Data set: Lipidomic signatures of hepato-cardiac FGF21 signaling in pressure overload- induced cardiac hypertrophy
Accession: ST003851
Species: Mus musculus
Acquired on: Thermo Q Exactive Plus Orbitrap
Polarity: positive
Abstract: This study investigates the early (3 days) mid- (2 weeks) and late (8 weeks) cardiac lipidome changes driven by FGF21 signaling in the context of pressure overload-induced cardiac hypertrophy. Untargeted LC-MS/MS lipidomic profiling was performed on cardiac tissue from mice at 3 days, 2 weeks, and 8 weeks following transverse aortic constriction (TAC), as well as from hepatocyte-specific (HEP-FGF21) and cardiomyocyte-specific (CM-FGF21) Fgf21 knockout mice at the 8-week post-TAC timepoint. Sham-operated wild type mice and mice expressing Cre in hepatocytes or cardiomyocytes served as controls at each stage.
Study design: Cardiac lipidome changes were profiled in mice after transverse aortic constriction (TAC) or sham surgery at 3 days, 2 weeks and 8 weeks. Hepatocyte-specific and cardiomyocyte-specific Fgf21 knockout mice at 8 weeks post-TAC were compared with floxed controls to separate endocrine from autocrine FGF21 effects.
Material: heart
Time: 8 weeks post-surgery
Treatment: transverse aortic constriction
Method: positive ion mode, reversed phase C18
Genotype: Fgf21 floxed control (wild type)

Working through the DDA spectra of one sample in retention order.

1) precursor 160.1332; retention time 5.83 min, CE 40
58.0661	25	C3H8N+
84.0815	59	C5H10N+
100.0765	5	C5H10NO+
117.0575	4
131.0731	6
132.0808	4
142.1228	100	C8H16NO+
144.0809	12
145.0887	33
160.1328	31	C8H18NO2+ (precursor)
Interpretation: Ion formula C8H18NO2+; adduct and structure open. Estimated probability 1.00.

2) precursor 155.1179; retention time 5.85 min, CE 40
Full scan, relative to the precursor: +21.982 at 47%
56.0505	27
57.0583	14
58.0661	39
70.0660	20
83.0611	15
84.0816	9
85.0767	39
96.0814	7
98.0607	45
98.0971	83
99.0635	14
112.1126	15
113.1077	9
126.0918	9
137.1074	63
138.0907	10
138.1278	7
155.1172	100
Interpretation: Not annotated.

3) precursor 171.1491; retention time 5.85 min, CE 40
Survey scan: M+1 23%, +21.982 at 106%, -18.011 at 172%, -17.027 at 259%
55.0553	20	C4H7+
56.0505	13	C3H6N+
58.0661	73	C3H8N+
70.0660	36	C4H8N+
71.0694	11
72.0452	55	C3H6NO+
83.0864	16	C6H11+
85.0655	92	C5H9O+
89.0717	39	C3H9N2O+
96.0814	16	C6H10N+
98.0973	9	C6H12N+
111.0811	18	C7H11O+
111.0925	13	C6H11N2+
112.1126	38	C7H14N+
113.1079	17	C6H13N2+
114.0918	9	C6H12NO+
154.1228	24	C9H16NO+
171.1490	100	C9H19N2O+ (precursor)
Interpretation: C9H19N2O+; most likely C9H18N2O as [M+H]+. No structure assigned. Estimated probability 0.77.

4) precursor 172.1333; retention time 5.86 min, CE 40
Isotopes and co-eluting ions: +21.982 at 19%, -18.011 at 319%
55.0552	13	C4H7+
56.0505	32	C3H6N+
58.0661	100	C3H8N+
69.0707	12	C5H9+
70.0660	15	C4H8N+
72.0453	12	C3H6NO+
74.0609	56	C3H8NO+
84.0816	13	C5H10N+
86.0688	14
97.0654	24	C6H9O+
98.0970	22	C6H12N+
111.0810	81	C7H11O+
112.0762	39	C6H10NO+
112.1125	86	C7H14N+
114.0918	43	C6H12NO+
125.0963	21	C8H13O+
154.1227	67	C9H16NO+
172.1335	99	C9H18NO2+ (precursor)
Interpretation: Ion formula C9H18NO2+; adduct and structure open. Estimated probability 0.96.

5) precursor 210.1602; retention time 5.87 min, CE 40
55.0552	7	C4H7+
56.0505	21	C3H6N+
58.0661	49	C3H8N+
70.0660	12	C4H8N+
72.0816	6	C4H10N+
81.0581	7
84.0815	30	C5H10N+
96.0814	38	C6H10N+
98.0970	18	C6H12N+
110.0969	7	C7H12N+
122.0968	7
125.1077	6	C7H13N2+
138.1279	39	C9H16N+
139.1230	9	C8H15N2+
141.1387	7	C8H17N2+
150.0915	26	C9H12NO+
153.1387	100	C9H17N2+
167.1544	9	C10H19N2+
Interpretation: Ion formula C11H20N3O+; adduct and structure open. Another ion of the same compound would help confirm this. Estimated probability 0.93.

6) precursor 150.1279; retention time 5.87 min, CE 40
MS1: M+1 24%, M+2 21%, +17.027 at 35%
67.0552	2	C5H7+
79.0550	2	C6H7+
81.0707	2	C6H9+
82.0659	2	C5H8N+
94.0657	4	C6H8N+
105.0704	3	C8H9+
106.0658	3	C7H8N+
107.0611	2
107.0734	3	C7H9N+•
108.0813	7	C7H10N+
120.0811	1
121.0895	8	C8H11N+•
122.0608	2
122.0968	6
133.0762	9
133.1012	2	C10H13+
135.1044	12
150.1279	100	C10H16N+ (precursor)
Interpretation: Ion formula C10H16N+; adduct and structure open. Estimated probability 1.00.

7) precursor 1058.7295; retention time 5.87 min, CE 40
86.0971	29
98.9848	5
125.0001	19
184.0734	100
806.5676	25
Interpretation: Unassigned.

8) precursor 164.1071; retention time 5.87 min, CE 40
56.0505	8	C3H6N+
94.0658	12	C6H8N+
107.0610	21
107.0734	22	C7H9N+•
108.0814	9	C7H10N+
119.0858	5	C9H11+
120.0811	19
121.0841	5
121.0888	8	C8H11N+•
122.0715	7
122.0967	15
135.0916	10
135.1006	8
136.1121	6	C9H14N+
146.0965	7	C10H12N+
147.0917	20
149.0835	8	C9H11NO+•
164.1069	100	C10H14NO+ (precursor)
Interpretation: Ion formula C10H14NO+; adduct and structure open. Estimated probability 0.92.

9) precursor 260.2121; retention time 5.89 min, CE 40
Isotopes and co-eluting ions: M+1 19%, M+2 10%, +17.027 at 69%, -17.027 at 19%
58.0661	9	C3H8N+
70.0659	5	C4H8N+
72.0816	5	C4H10N+
120.0811	6
134.0966	7
146.0965	15	C10H12N+
147.0916	4	C9H11N2+
148.1122	70	C10H14N+
159.0915	8
160.1112	5
161.1074	10	C10H13N2+
162.1280	9	C11H16N+
186.1279	9	C13H16N+
189.1387	21	C12H17N2+
203.1164	5
203.1542	17
215.1539	5
260.2125	100	C16H26N3+ (precursor)
Interpretation: Ion formula C16H26N3+; adduct and structure open. Another ion of the same compound would help confirm this. Estimated probability 0.94.

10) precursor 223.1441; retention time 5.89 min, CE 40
58.0661	41	C3H8N+
70.0660	99	C4H8N+
84.0815	38	C5H10N+
96.0814	43	C6H10N+
97.0766	47	C5H9N2+
98.0606	37	C5H8NO+
98.0970	100	C6H12N+
108.0813	50	C7H10N+
122.0968	29
123.0919	29	C7H11N2+
126.0916	41	C7H12NO+
137.1073	33	C8H13N2+
148.0758	47	C9H10NO+
154.1227	48	C9H16NO+
166.1223	41
177.1385	36
179.1266	33
223.1444	65	C12H19N2O2+ (precursor)
Interpretation: Ion formula C12H19N2O2+; adduct and structure open. Another ion of the same compound would help confirm this. Estimated probability 0.97.

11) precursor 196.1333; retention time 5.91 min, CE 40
58.0661	100	C3H8N+
70.0660	45	C4H8N+
72.0816	24	C4H10N+
84.0815	57	C5H10N+
96.0814	20	C6H10N+
108.0812	16	C7H10N+
110.0969	32	C7H12N+
112.0762	18	C6H10NO+
124.1124	46	C8H14N+
125.1076	31
136.0759	64	C8H10NO+
137.1077	18
139.1229	21
154.0863	16	C8H12NO2+
154.1227	18	C9H16NO+
167.1544	23
179.1546	28
196.1334	42	C11H18NO2+ (precursor)
Interpretation: Ion formula C11H18NO2+; adduct and structure open. Estimated probability 0.98.

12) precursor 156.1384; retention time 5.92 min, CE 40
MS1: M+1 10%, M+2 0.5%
58.0661	100	C3H8N+
83.0499	5	C5H7O+
95.0861	4	C7H11+
156.1384	22	C9H18NO+ (precursor)
Interpretation: Ion formula C9H18NO+; adduct and structure open. Likely class: Piperidines. Estimated probability 1.00.

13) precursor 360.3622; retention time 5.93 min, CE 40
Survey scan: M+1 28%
58.0661	28	C3H8N+
91.0549	64	C7H7+
117.0703	4	C9H9+
119.0859	64	C9H11+
240.2688	6
268.2997	17
360.3624	100	C25H46N+ (precursor)
Interpretation: Ion formula C25H46N+; adduct and structure open. Likely class: Benzene and substituted derivatives. Estimated probability 1.00.

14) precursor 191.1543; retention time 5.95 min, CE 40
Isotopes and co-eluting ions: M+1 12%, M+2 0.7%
134.0966	100
148.1122	10	C10H14N+
159.1044	4
174.1278	13	C12H16N+
191.1543	47	C12H19N2+ (precursor)
Interpretation: Ion formula C12H19N2+; adduct and structure open. Estimated probability 0.99.

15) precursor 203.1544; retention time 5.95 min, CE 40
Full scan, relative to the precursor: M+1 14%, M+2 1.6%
93.0578	2
108.0813	8	C7H10N+
120.0810	2
131.0731	4
136.1122	3	C9H14N+
146.0965	38	C10H12N+
171.1042	5	C12H13N+•
173.1070	2
186.1278	41	C13H16N+
203.1544	100	C13H19N2+ (precursor)
Interpretation: Ion formula C13H19N2+; adduct and structure open. Estimated probability 0.96.

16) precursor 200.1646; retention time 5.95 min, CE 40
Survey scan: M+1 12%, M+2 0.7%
58.0661	35	C3H8N+
70.0660	78	C4H8N+
71.0500	10	C4H7O+
72.0816	24	C4H10N+
84.0815	7	C5H10N+
97.0655	4	C6H9O+
98.0971	5	C6H12N+
107.0862	5	C8H11+
121.1015	8	C9H13+
122.0967	3
124.1123	6	C8H14N+
125.0964	13	C8H13O+
140.1071	33	C8H14NO+
142.1229	6	C8H16NO+
158.1177	7	C8H16NO2+
182.1541	37	C11H20NO+
200.1646	100	C11H22NO2+ (precursor)
Interpretation: Ion formula C11H22NO2+; adduct and structure open. Estimated probability 0.93.

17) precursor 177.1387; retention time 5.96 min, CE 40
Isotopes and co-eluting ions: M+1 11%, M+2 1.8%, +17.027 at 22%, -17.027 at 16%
58.0661	7	C3H8N+
120.0811	100
134.0966	18
135.0919	5
145.0886	10	C10H11N+•
148.1122	6	C10H14N+
160.1121	30	C11H14N+
177.1384	54	C11H17N2+ (precursor)
Interpretation: Ion formula C11H17N2+; adduct and structure open. Estimated probability 1.00.

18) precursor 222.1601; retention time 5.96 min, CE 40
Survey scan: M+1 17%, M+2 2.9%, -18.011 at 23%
70.0660	2	C4H8N+
85.0767	3	C4H9N2+
93.0578	2	C6H7N+•
94.0659	2	C6H8N+
96.0814	9	C6H10N+
97.0766	14	C5H9N2+
98.0844	6
108.0812	11	C7H10N+
115.0869	4	C5H11N2O+
126.0916	9	C7H12NO+
138.0916	3	C8H12NO+
148.1119	2	C10H14N+
150.0917	2	C9H12NO+
160.1124	2	C11H14N+
165.1385	5	C10H17N2+
167.1181	2	C9H15N2O+
178.1228	8	C11H16NO+
222.1602	100	C12H20N3O+ (precursor)
Interpretation: Ion formula probably C12H20N3O+. Estimated probability 0.52.

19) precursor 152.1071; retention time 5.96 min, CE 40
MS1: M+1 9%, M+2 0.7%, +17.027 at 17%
82.0657	1	C5H8N+
94.0658	1	C6H8N+
95.0610	1
96.0813	1	C6H10N+
107.0859	1	C8H11+
108.0816	1	C7H10N+
110.0605	1	C6H8NO+
110.0969	1	C7H12N+
124.0759	1	C7H10NO+
124.1124	2	C8H14N+
134.0966	5
137.0837	13	C8H11NO+•
152.1071	100	C9H14NO+ (precursor)
Interpretation: Ion formula C9H14NO+; adduct and structure open. Estimated probability 1.00.

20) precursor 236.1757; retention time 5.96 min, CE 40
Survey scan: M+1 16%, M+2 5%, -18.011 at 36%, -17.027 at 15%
70.0660	2	C4H8N+
84.0817	2	C5H10N+
94.0658	2	C6H8N+
97.0767	14	C5H9N2+
98.0845	5
107.0736	3	C7H9N+•
108.0812	5	C7H10N+
110.0969	9	C7H12N+
115.0870	4	C5H11N2O+
122.0968	12
134.0963	2
140.1071	10	C8H14NO+
160.1120	2	C11H14N+
174.1280	3	C12H16N+
179.1179	5
192.1382	7
219.1486	5
236.1758	100	C13H22N3O+ (precursor)
Interpretation: Ion formula C13H22N3O+; adduct and structure open. Another ion of the same compound would help confirm this. Estimated probability 0.97.

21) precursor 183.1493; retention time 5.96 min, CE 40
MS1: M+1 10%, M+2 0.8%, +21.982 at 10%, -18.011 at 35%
56.0505	30	C3H6N+
57.0583	5
58.0661	9	C3H8N+
70.0660	12	C4H8N+
81.0706	11	C6H9+
84.0815	13	C5H10N+
85.0767	100	C4H9N2+
96.0813	7	C6H10N+
98.0970	7	C6H12N+
99.0922	27	C5H11N2+
110.0969	5	C7H12N+
112.0761	6	C6H10NO+
113.1077	6	C6H13N2+
125.1077	16	C7H13N2+
126.0917	16	C7H12NO+
140.1071	10	C8H14NO+
165.1386	9	C10H17N2+
183.1493	97	C10H19N2O+ (precursor)
Interpretation: Ion formula C10H19N2O+; adduct and structure open. Estimated probability 0.95.

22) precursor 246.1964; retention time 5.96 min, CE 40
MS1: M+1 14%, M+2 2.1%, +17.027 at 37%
113.1078	15	C6H13N2+
134.0966	100
148.1122	6	C10H14N+
172.1122	7	C12H14N+
175.1232	8	C11H15N2+
189.1386	10
246.1965	43	C15H24N3+ (precursor)
Interpretation: C15H24N3+ fits the precursor and fragments; [M+H]+ of C15H23N3. Structure not assigned.

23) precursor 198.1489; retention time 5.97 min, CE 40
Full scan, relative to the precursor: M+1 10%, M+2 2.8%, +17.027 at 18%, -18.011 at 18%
58.0661	18	C3H8N+
96.0814	14	C6H10N+
97.0654	28	C6H9O+
98.0970	42	C6H12N+
99.0810	11	C6H11O+
100.0762	16	C5H10NO+
102.0919	17	C5H12NO+
112.0763	8	C6H10NO+
122.0967	13
123.0808	9	C8H11O+
124.1124	12	C8H14N+
126.0917	12	C7H12NO+
137.0964	10	C9H13O+
138.0915	12	C8H12NO+
140.1071	100	C8H14NO+
141.0912	14	C8H13O2+
180.1384	11	C11H18NO+
198.1490	25	C11H20NO2+ (precursor)
Interpretation: Ion formula C11H20NO2+; adduct and structure open. Estimated probability 0.97.

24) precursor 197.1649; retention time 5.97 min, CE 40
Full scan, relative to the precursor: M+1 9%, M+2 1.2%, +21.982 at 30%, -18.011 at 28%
56.0504	13	C3H6N+
58.0661	22	C3H8N+
70.0660	26	C4H8N+
72.0816	41	C4H10N+
84.0815	16	C5H10N+
99.0922	14	C5H11N2+
110.0606	10	C6H8NO+
110.0969	22	C7H12N+
111.0809	18	C7H11O+
112.0762	8	C6H10NO+
125.0964	16	C8H13O+
126.0916	16	C7H12NO+
136.1122	19	C9H14N+
140.1071	42	C8H14NO+
154.1227	28	C9H16NO+
179.1543	40	C11H19N2+
180.1382	18
197.1647	100	C11H21N2O+ (precursor)
Interpretation: Ion formula C11H21N2O+; adduct and structure open. Estimated probability 0.98.

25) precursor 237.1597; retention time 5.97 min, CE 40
70.0660	20	C4H8N+
84.0815	10	C5H10N+
94.0658	20	C6H8N+
111.0557	24	C5H7N2O+
122.0967	11
123.0921	27	C7H11N2+
134.0967	10
135.0918	11
151.0865	11	C8H11N2O+
151.1230	9	C9H15N2+
163.0867	10	C9H11N2O+
177.1023	14	C10H13N2O+
177.1388	15	C11H17N2+
179.1177	14
180.0893	10
195.1129	65	C10H15N2O2+
208.1450	12
237.1606	100	C13H21N2O2+ (precursor)
Interpretation: Ion formula C13H21N2O2+; adduct and structure open. Another ion of the same compound would help confirm this. Estimated probability 0.95.

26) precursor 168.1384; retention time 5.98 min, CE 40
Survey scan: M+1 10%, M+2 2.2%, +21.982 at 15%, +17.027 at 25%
58.0661	100	C3H8N+
67.0551	6	C5H7+
70.0660	14	C4H8N+
81.0705	4	C6H9+
84.0815	5	C5H10N+
93.0705	5	C7H9+
98.0970	5	C6H12N+
107.0860	6	C8H11+
109.1016	25	C8H13+
110.0968	5	C7H12N+
111.0808	21	C7H11O+
125.0964	21	C8H13O+
126.0917	5	C7H12NO+
139.1119	8	C9H15O+
151.1122	6	C10H15O+
168.1388	38	C10H18NO+ (precursor)
Interpretation: Ion formula C10H18NO+; adduct and structure open. Estimated probability 0.99.

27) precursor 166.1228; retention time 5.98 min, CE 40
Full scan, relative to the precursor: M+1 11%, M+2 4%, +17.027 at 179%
55.0552	3	C4H7+
70.0660	6	C4H8N+
79.0549	4	C6H7+
82.0659	6	C5H8N+
94.0657	3	C6H8N+
96.0813	8	C6H10N+
108.0812	29	C7H10N+
109.0767	6
122.0971	4
123.0918	3
124.0760	18	C7H10NO+
124.1123	7	C8H14N+
136.0759	4	C8H10NO+
137.0838	8	C8H11NO+•
137.1070	6
138.0914	5	C8H12NO+
148.1121	29	C10H14N+
166.1226	100	C10H16NO+ (precursor)
Interpretation: Ion formula C10H16NO+; adduct and structure open. Estimated probability 1.00.

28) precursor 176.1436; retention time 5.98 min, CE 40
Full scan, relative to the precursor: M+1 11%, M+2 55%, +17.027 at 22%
79.0550	19	C6H7+
81.0706	31	C6H9+
84.0815	8	C5H10N+
96.0814	12	C6H10N+
98.0970	10	C6H12N+
119.0858	7	C9H11+
120.0811	19
126.0915	8
133.0884	5
134.0966	6
135.1170	11	C10H15+
142.1228	7
146.0965	17	C10H12N+
159.0915	12
159.1168	13	C12H15+
161.0945	10
161.1199	23	C11H15N+•
176.1431	100	C12H18N+ (precursor)
Interpretation: Ion formula C12H18N+; adduct and structure open. Estimated probability 0.95.

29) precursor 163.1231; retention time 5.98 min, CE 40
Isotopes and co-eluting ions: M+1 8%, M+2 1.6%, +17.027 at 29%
56.0505	7	C3H6N+
104.0712	2
105.0340	1
106.0655	1	C7H8N+
107.0732	1
108.0812	2	C7H10N+
120.0811	12
122.0840	1
122.0965	2
122.1049	1
124.0757	1
131.0731	2	C9H9N+•
134.0966	14
135.0917	2
146.0962	5
147.0913	2
148.0991	3
163.1228	100	C10H15N2+ (precursor)
Interpretation: Ion formula C10H15N2+; adduct and structure open. Estimated probability 1.00.
